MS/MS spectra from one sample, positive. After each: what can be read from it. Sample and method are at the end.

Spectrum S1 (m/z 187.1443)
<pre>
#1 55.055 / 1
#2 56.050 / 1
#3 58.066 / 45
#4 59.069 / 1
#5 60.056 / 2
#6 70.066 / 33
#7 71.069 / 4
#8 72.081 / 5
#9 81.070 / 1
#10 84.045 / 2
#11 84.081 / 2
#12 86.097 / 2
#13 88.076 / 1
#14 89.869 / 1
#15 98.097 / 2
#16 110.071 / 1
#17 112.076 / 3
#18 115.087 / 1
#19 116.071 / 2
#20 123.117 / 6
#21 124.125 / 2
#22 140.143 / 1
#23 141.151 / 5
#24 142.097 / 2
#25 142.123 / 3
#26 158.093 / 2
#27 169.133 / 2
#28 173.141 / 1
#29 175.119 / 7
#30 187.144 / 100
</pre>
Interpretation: Composition C9H19N2O2+; not identified further. RT 0.5 min.

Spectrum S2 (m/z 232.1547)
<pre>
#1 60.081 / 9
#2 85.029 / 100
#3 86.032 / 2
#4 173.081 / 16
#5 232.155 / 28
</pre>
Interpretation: acylcarnitine; CAR 4:0; C11H21NO4; [M+H]+. RT 0.6 min.

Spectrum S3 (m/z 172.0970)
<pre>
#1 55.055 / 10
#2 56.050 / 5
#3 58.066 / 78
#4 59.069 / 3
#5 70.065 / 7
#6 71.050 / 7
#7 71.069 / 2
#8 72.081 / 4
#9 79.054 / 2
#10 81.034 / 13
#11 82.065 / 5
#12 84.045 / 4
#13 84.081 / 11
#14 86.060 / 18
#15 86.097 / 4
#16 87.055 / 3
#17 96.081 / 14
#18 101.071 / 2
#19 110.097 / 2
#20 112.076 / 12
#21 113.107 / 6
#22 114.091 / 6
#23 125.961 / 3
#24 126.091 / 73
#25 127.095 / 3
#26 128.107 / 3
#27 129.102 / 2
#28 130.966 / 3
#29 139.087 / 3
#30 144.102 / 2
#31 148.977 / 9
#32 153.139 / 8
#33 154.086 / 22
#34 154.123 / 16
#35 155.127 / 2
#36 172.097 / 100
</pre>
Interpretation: Composition C8H14NO3+; not identified further. RT 0.5 min.

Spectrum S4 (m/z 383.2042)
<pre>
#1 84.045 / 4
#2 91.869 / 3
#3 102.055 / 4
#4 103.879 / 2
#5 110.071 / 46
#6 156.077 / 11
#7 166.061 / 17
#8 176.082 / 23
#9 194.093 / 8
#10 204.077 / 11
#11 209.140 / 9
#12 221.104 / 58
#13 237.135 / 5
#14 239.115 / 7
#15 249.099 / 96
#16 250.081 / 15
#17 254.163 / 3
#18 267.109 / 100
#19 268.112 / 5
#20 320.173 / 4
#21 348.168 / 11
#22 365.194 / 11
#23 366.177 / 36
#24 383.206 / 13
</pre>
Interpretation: Likely formula C16H26N6O5 ([M+H]+, ion C16H27N6O5+). Class: Polypeptides. RT 0.3 min.
Ranked candidates for C16H26N6O5 [M+H]+: CC(C)C(NC(=O)C(Cc1cnc[nH]1)NC(=O)C(N)CCC(=O)O)C(N)=O (in silico): 0.22 | not listed: 0.78

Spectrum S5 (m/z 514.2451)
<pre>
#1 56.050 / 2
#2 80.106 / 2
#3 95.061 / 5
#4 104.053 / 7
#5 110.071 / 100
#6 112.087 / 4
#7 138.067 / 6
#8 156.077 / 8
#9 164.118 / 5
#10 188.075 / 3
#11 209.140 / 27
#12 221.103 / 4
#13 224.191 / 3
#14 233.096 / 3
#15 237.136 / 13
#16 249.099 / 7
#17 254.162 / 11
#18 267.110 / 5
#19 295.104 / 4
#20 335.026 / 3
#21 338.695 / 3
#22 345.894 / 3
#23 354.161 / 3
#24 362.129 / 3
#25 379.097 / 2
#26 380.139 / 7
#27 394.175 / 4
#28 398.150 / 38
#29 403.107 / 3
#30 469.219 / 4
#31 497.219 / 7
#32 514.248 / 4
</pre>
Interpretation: Likely formula C21H35N7O6S ([M+H]+, ion C21H36N7O6S+). RT 0.4 min.
Ranked candidates for C21H35N7O6S [M+H]+: CSCCC(N)C(=O)NC(CCC(=O)O)C(=O)NC(Cc1cnc[nH]1)C(=O)NC(C(N)=O)C(C)C (in silico): 0.18 | not listed: 0.82

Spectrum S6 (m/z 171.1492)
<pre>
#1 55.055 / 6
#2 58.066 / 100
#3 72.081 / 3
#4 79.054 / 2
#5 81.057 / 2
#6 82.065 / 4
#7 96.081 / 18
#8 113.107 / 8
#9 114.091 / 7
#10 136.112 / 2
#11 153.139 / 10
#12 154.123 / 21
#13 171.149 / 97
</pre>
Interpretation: Likely formula C9H18N2O ([M+H]+, ion C9H19N2O+). RT 0.3 min.
Ranked candidates for C9H18N2O [M+H]+: CC1(C)CC(=NO)CC(C)(C)N1: 0.38 | not listed: 0.62

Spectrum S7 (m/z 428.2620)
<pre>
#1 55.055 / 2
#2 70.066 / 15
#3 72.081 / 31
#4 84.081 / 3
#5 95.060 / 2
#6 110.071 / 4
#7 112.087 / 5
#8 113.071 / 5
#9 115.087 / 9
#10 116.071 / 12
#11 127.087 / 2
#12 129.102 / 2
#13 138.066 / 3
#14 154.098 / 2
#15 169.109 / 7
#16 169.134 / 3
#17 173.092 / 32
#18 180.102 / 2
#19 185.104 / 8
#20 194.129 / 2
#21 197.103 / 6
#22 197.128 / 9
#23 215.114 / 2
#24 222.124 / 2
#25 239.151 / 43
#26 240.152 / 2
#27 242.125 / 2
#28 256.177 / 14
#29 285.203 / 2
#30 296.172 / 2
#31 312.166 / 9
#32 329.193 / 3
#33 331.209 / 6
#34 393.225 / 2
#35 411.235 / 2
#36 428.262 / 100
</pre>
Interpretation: Likely formula C18H33N7O5 ([M+H]+, ion C18H34N7O5+). RT 0.6 min.
Ranked candidates for C18H33N7O5 [M+H]+: CC(C)C(N)C(=O)NC(CCCNC(=N)N)C(=O)NCC(=O)N1CCCC1C(=O)O (in silico): 0.17 | not listed: 0.83

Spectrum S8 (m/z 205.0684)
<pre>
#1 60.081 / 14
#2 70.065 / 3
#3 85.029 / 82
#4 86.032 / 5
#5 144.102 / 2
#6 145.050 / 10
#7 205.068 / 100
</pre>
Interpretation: Mannitol, OCC(O)C(O)C(O)C(O)CO or a close isomer (C6H14O6, [M+Na]+). RT 0.3 min.
Ranked candidates for C6H14O6 [M+Na]+: Mannitol, OCC(O)C(O)C(O)C(O)CO: 0.93 | not listed: 0.07

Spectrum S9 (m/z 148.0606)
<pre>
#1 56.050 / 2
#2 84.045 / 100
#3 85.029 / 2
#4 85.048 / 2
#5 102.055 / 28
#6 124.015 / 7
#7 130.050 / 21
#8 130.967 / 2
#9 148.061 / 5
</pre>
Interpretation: Level 2: glutamic acid | C5H9NO4 | [M+H]+ | O=C(O)CCC(N)C(=O)O No standard was run, so an isomer is possible. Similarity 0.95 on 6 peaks. RT 0.5 min.

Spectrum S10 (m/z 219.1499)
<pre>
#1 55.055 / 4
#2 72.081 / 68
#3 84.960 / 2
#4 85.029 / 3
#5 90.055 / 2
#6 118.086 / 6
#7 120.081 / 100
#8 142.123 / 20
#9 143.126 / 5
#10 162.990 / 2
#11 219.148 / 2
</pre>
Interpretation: Composition C13H19N2O+; not identified further. RT 0.7 min.

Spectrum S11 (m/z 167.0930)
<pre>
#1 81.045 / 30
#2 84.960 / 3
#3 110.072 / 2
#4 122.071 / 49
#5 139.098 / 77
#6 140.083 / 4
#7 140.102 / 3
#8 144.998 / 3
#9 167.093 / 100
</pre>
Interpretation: Composition C7H11N4O+; not identified further. RT 0.3 min.

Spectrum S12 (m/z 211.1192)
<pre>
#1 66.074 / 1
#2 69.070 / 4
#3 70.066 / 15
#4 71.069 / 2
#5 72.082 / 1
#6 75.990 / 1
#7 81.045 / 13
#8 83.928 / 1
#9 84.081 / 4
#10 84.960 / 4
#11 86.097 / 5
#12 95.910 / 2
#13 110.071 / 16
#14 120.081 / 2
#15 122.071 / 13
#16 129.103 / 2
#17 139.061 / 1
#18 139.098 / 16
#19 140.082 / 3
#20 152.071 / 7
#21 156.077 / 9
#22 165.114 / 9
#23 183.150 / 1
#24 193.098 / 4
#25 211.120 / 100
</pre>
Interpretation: Likely formula C9H14N4O2 ([M+H]+, ion C9H15N4O2+). RT 0.4 min.
Ranked candidates for C9H14N4O2 [M+H]+: Cc1ncc(CNC(=O)C(C)O)c(N)n1 (in silico): 0.19 | not listed: 0.81

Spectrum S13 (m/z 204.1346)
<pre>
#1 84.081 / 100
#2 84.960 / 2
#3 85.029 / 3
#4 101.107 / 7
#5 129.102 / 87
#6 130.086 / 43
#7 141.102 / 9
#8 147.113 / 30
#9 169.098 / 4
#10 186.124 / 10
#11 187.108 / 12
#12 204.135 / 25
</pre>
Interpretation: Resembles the [M+H]+ spectrum of N2-Formyl Lysine (NCCCCC(N=CO)C(=O)O, m/z 175.1077); the precursor differs by +CH3N. Ion C8H18N3O3+, neutral C8H17N3O3. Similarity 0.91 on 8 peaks. RT 0.6 min.

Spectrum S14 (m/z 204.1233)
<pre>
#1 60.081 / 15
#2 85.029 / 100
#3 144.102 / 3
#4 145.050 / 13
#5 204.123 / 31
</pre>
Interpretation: [M]+, C9H18NO4, C[N+](C)(C)CC(CC(=O)O)OC(C)=O, Acetylcarnitine [level 2] In shorthand, CAR 2:0. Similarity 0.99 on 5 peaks. RT 0.4 min.

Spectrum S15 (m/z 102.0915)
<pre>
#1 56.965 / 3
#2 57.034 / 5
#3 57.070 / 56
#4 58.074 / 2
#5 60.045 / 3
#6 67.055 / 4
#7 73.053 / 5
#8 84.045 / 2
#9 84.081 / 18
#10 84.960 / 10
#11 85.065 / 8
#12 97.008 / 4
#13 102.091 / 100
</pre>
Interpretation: Composition C5H12NO+; not identified further. RT 0.7 min.

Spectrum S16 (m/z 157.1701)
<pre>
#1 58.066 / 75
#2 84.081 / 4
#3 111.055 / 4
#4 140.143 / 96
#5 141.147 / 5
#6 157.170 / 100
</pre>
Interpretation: Putatively 4-Amino-2,2,6,6-tetramethylpyridine (C9H20N2, [M+H]+): CC1(C)CC(N)CC(C)(C)N1. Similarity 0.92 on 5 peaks. RT 0.3 min.

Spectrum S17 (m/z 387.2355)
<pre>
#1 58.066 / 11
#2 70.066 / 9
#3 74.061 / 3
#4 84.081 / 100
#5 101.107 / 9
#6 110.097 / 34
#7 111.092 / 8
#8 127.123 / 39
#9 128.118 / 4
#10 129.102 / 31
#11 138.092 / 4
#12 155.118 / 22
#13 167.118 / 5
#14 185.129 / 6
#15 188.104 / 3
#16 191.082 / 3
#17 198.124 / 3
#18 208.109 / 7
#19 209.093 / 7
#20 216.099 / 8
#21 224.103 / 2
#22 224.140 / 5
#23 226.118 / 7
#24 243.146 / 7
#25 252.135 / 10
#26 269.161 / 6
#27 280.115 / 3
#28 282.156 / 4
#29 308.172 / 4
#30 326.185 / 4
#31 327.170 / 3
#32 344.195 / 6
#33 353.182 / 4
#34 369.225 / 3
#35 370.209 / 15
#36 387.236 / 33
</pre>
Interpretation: Tentative composition C16H31N6O5+. RT 0.4 min.

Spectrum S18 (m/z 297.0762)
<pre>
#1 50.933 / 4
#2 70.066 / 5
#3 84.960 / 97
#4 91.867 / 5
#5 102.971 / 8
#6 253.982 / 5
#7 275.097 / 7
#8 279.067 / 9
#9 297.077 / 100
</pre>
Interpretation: No annotation. RT 0.8 min.

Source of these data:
Organism or sample type: Pseudomonas psychrophila
Mass spectrometer: Q Exactive
Preparation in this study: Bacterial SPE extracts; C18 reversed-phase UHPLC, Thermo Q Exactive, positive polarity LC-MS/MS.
Method: C18 RP, positive, Q Exactive
Study: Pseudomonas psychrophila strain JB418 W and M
Tags: bacteria, cheese culture
